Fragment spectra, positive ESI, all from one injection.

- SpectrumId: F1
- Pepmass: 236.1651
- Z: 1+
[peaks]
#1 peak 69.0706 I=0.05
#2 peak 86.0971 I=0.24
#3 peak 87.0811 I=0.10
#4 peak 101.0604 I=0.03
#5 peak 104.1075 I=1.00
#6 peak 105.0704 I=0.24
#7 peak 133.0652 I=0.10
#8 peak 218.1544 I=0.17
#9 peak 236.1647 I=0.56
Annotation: Ion C14H22NO2+, likely [M+H]+ of C14H21NO2; structure open. Confidence 0.98. tR 12.1 min.
Candidates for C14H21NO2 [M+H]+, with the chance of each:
- 0.46 N-(5-hydroxypentyl)-3-phenylpropanamide, O=C(CCc1ccccc1)NCCCCCO
- 0.54 none of these

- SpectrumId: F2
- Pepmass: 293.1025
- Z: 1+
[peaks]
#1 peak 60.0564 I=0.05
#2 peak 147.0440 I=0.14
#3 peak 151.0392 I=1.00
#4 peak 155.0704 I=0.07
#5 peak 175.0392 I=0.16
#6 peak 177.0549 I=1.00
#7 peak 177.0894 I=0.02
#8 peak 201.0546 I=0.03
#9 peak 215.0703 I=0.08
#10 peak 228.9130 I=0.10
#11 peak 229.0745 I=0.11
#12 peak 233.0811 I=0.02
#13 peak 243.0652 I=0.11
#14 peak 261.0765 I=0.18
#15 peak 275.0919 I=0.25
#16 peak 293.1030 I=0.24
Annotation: Ion C15H17O6+, likely [M+H]+ of C15H16O6; structure open. Confidence 0.70. tR 12.2 min.
Candidates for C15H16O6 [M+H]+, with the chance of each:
- 0.23 COC1=CC(=O)OC(CCc2cc3c(cc2O)OCO3)C1
- 0.05 COC1=CC(=O)OC(CCc2ccc3c(c2O)OCO3)C1 (in silico)
- 0.72 none of these

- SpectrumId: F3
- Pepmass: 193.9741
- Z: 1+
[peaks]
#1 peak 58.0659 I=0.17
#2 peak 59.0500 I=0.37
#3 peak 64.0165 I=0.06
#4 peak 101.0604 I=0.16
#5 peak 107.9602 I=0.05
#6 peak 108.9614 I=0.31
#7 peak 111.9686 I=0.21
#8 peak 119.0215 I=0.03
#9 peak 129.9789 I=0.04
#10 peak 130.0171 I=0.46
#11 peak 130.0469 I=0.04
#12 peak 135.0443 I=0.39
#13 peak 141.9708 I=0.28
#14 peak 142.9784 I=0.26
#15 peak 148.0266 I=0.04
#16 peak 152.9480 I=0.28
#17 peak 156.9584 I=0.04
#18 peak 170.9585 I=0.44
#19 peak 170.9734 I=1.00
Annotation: No annotation. tR 12.3 min.

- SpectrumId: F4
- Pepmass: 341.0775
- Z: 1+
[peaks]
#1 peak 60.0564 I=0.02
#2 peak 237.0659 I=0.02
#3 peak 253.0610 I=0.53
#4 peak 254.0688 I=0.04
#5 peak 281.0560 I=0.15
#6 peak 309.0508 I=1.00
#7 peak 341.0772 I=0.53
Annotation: Ion C17H13N2O6+, likely [M+H]+ of C17H12N2O6; structure open. Confidence 0.78. tR 12.6 min.

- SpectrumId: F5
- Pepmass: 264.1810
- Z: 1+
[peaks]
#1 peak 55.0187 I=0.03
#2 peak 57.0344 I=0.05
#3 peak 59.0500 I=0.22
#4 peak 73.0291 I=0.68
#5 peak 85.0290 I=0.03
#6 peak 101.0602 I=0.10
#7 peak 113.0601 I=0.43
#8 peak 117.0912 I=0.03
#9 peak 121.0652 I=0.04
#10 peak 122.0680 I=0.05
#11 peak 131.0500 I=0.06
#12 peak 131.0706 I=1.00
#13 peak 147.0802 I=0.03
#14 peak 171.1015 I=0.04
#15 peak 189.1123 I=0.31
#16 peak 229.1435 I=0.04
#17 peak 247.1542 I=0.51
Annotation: Ion C12H26NO5+, likely [M+NH4]+ of C12H22O5; structure open. Confidence 0.96. tR 11.4 min.
Candidates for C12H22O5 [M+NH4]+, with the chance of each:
- 0.15 O=C1CCOCCCOCCCOCCCO1 (in silico)
- 0.85 none of these

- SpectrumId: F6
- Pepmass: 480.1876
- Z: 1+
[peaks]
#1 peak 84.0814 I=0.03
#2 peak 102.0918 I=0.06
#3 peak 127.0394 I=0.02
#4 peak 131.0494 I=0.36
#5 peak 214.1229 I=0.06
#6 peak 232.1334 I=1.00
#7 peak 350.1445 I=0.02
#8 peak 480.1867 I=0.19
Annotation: Precursor ion composition C23H30NO10+; no structure assigned. tR 12.6 min.

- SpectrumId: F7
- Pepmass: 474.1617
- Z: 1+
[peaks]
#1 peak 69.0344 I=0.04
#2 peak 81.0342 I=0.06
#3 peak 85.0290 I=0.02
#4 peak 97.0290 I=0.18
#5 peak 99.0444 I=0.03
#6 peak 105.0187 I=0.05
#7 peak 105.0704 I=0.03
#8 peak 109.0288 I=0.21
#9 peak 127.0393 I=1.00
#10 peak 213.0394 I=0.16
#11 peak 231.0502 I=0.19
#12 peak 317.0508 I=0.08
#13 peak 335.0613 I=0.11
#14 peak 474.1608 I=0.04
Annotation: Composition C20H28NO12+; not identified further. Confidence 1.00. tR 12.5 min.

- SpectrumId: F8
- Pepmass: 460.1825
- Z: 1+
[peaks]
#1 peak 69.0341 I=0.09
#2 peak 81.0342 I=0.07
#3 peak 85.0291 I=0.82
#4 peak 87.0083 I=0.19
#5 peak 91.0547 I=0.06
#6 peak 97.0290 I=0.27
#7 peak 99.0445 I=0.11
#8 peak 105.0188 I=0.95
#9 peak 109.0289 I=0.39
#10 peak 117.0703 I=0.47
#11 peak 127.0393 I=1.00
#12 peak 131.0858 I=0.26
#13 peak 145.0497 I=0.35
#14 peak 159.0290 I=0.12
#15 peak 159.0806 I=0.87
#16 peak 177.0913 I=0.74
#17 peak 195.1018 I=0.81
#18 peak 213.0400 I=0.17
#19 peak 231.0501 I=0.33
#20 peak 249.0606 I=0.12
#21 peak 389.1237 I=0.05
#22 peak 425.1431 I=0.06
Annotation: Ion C20H30NO11+, likely [M+NH4]+ of C20H26O11; structure open. Confidence 0.94. tR 12.4 min.

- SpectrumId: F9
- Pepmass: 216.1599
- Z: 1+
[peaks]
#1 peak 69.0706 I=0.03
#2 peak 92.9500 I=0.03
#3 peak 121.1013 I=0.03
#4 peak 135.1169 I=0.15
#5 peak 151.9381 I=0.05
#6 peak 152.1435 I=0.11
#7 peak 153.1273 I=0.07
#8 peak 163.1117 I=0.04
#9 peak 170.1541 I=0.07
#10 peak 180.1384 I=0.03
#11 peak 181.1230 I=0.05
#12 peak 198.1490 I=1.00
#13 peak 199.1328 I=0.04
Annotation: Ion C11H22NO3+, likely [M+H]+ of C11H21NO3; structure open. Confidence 0.98. tR 13.2 min.
Candidates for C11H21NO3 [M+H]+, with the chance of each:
- 0.19 11-amino-11-oxoundecanoic acid, NC(=O)CCCCCCCCCC(=O)O (in silico)
- 0.03 11-amino-2-oxoundecanoic acid, NCCCCCCCCCC(=O)C(=O)O
- 0.78 none of these

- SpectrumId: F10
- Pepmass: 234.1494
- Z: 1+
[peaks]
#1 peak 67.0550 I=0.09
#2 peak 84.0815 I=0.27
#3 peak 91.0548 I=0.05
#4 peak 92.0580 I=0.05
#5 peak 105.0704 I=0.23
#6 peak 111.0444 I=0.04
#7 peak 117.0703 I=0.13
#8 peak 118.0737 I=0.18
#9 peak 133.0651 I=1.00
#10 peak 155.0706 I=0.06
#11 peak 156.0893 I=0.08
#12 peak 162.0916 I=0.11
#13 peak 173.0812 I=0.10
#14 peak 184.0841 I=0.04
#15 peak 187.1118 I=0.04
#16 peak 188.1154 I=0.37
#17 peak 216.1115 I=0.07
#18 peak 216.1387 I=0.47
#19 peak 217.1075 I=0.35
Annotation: Composition C14H20NO2+; not identified further. Confidence 0.99. tR 11.7 min.

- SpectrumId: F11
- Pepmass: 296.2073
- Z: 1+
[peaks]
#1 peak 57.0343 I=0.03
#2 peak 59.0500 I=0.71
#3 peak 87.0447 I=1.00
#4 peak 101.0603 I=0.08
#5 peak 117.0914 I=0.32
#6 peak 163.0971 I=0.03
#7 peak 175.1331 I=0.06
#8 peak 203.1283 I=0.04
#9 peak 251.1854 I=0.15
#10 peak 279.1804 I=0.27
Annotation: Ion C13H30NO6+, likely [M+NH4]+ of C13H26O6; structure open. Confidence 1.00. tR 12.4 min.
Candidates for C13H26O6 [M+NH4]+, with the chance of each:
- 0.09 CC(O)COC(C)COC(C)COC(C)COC=O (in silico)
- 0.03 O=COCCCOCCCOCCCOCCCO (in silico)
- 0.03 CC(COC(C)COC(C)COC(C)CO)OC=O (in silico)
- 0.85 none of these

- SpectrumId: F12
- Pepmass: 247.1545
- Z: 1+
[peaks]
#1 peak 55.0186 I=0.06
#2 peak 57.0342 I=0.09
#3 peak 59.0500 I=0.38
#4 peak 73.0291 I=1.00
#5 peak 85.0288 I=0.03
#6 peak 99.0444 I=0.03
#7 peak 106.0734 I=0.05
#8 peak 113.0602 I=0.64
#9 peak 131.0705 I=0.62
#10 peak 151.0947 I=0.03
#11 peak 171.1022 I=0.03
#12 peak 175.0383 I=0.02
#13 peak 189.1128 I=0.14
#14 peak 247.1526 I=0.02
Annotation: Composition C12H23O5+; not identified further. Confidence 0.99. tR 11.5 min.

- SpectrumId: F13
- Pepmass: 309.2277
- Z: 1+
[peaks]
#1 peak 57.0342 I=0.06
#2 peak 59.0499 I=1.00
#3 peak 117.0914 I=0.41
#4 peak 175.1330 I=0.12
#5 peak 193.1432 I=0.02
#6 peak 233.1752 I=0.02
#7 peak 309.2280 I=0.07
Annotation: Ion C15H33O6+, likely [M+H]+ of C15H32O6; structure open. Confidence 0.99. tR 11.9 min.
Candidates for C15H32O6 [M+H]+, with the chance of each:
- 0.28 PPG (5), CC(O)COC(C)COC(C)COC(C)COC(C)CO
- 0.08 CC(O)COCC(C)OC(C)COCC(C)OC(C)CO
- 0.04 CC(O)COC(C)COCC(C)OCC(C)OCC(C)O
- 0.03 OCCCOCCCOCCCOCCCOCCCO
- 0.57 none of these

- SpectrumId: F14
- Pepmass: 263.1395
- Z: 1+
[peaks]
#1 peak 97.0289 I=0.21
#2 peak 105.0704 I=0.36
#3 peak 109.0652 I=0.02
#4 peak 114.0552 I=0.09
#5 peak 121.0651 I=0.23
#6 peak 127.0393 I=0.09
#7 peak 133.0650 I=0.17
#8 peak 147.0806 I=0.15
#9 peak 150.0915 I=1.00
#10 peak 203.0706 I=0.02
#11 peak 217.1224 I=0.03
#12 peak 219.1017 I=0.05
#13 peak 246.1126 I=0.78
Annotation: Composition C14H19N2O3+; not identified further. Confidence 0.99. tR 11.5 min.

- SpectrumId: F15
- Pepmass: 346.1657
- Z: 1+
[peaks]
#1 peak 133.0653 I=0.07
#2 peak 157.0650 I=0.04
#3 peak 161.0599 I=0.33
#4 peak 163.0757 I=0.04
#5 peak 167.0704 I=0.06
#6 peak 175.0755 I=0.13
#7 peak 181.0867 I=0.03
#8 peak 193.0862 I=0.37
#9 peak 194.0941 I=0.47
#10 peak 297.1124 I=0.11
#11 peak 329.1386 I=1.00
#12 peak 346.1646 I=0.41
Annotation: Composition C19H24NO5+; not identified further. Confidence 0.98. tR 12.2 min.

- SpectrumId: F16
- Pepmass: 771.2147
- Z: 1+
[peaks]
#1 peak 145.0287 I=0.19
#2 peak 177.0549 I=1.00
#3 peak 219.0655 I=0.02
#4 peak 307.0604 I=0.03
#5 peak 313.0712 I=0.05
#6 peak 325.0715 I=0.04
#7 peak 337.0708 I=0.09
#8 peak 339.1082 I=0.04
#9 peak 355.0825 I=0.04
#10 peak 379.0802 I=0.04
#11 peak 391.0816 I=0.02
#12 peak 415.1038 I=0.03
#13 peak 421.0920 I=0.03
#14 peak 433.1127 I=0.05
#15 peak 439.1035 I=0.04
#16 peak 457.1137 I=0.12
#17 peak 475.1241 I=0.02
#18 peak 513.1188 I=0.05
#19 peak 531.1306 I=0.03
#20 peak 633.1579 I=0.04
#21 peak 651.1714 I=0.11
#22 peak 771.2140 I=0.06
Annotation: Composition C37H39O18+; not identified further. Class: Flavonoids. Confidence 1.00. tR 12.7 min.

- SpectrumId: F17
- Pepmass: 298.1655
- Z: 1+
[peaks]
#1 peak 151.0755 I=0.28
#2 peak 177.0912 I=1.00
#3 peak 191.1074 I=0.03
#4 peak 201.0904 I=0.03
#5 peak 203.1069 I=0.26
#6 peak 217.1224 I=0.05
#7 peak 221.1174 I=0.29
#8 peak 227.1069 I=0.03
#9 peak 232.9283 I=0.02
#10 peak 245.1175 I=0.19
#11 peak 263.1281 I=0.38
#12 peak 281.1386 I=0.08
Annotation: Composition C15H24NO5+; not identified further. Confidence 1.00. tR 12.6 min.

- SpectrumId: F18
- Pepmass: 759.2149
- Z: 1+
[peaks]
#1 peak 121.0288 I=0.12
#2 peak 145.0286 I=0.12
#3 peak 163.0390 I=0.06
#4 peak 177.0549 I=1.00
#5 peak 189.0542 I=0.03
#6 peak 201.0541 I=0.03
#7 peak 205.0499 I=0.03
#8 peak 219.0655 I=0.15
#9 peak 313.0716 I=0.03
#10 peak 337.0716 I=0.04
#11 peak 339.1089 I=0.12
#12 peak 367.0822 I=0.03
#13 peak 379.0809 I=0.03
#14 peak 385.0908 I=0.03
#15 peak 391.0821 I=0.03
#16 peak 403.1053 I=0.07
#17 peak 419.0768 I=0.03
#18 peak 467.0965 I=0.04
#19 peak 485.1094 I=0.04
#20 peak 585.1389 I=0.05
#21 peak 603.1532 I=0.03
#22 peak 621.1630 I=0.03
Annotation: Ion C36H39O18+, likely [M+H]+ of C36H38O18; structure open. Confidence 0.97. tR 11.7 min.

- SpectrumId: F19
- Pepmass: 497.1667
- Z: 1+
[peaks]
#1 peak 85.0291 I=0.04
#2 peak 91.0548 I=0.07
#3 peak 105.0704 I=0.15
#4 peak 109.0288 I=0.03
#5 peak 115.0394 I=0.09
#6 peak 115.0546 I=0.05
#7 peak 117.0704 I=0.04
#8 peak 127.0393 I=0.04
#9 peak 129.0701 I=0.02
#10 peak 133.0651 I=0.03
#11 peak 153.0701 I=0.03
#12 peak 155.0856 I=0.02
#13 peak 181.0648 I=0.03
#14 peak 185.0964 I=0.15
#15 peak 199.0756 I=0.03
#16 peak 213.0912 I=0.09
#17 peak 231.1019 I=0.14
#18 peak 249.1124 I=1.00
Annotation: Composition C23H29O12+; not identified further. Confidence 0.97. tR 13.3 min.

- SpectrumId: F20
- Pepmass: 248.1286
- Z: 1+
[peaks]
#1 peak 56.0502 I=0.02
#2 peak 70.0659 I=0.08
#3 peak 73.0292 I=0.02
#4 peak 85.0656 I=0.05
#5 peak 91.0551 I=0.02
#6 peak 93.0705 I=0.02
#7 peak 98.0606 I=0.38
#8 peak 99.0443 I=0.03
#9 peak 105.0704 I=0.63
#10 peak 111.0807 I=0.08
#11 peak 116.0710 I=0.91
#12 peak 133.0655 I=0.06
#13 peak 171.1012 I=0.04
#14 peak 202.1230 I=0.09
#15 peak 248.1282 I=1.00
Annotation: Composition C14H18NO3+; not identified further. Confidence 0.98. tR 11.4 min.

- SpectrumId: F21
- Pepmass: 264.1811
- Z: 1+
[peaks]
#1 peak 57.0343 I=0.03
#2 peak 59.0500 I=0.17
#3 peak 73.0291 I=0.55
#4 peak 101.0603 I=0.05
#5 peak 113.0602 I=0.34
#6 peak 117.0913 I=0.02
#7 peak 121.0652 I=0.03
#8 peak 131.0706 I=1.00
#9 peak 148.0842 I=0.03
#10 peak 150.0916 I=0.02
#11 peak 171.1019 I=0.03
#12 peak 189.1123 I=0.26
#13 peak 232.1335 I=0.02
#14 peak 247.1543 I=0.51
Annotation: Ion C12H26NO5+, likely [M+NH4]+ of C12H22O5; structure open. Confidence 0.96. tR 12.2 min.
Candidates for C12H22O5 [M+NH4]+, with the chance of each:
- 0.15 O=C1CCOCCCOCCCOCCCO1 (in silico)
- 0.85 none of these

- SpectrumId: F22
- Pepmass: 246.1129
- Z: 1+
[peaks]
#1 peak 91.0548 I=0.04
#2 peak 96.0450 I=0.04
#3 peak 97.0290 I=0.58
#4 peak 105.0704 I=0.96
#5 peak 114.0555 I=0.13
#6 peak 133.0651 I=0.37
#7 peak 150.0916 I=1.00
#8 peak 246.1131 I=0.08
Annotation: Composition C14H16NO3+; not identified further. Confidence 0.99. tR 11.5 min.

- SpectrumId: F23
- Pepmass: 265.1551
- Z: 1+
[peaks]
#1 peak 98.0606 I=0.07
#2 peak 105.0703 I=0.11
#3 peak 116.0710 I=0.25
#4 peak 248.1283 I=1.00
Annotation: Composition C14H21N2O3+; not identified further. Confidence 0.98. tR 11.4 min.
Candidates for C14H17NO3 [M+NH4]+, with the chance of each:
- 0.26 1-(3-phenylpropanoyl)pyrrolidine-3-carboxylic acid, O=C(O)C1CCN(C(=O)CCc2ccccc2)C1
- 0.74 none of these

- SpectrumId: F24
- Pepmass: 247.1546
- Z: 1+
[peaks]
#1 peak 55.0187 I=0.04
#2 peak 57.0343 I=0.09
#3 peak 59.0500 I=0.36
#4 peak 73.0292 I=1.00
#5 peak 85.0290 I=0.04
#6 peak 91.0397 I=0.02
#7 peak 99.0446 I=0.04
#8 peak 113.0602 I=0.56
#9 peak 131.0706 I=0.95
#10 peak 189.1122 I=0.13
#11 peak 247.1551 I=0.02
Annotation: Composition C12H23O5+; not identified further. Confidence 0.99. tR 12.2 min.

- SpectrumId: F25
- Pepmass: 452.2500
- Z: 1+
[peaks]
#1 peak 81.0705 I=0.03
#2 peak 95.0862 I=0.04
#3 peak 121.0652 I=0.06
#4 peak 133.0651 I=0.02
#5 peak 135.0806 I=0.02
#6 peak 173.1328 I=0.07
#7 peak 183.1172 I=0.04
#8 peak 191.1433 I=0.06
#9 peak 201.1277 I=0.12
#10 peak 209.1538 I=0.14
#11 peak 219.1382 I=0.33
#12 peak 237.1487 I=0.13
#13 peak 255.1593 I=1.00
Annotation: Ion C20H38NO10+, likely [M+NH4]+ of C20H34O10; structure open. Confidence 0.96. tR 12.7 min.

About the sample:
Organism or sample type: Piper methysticum
Mass spectrometer: Q Exactive
Material: stem
Strain: Honokane
Dataset: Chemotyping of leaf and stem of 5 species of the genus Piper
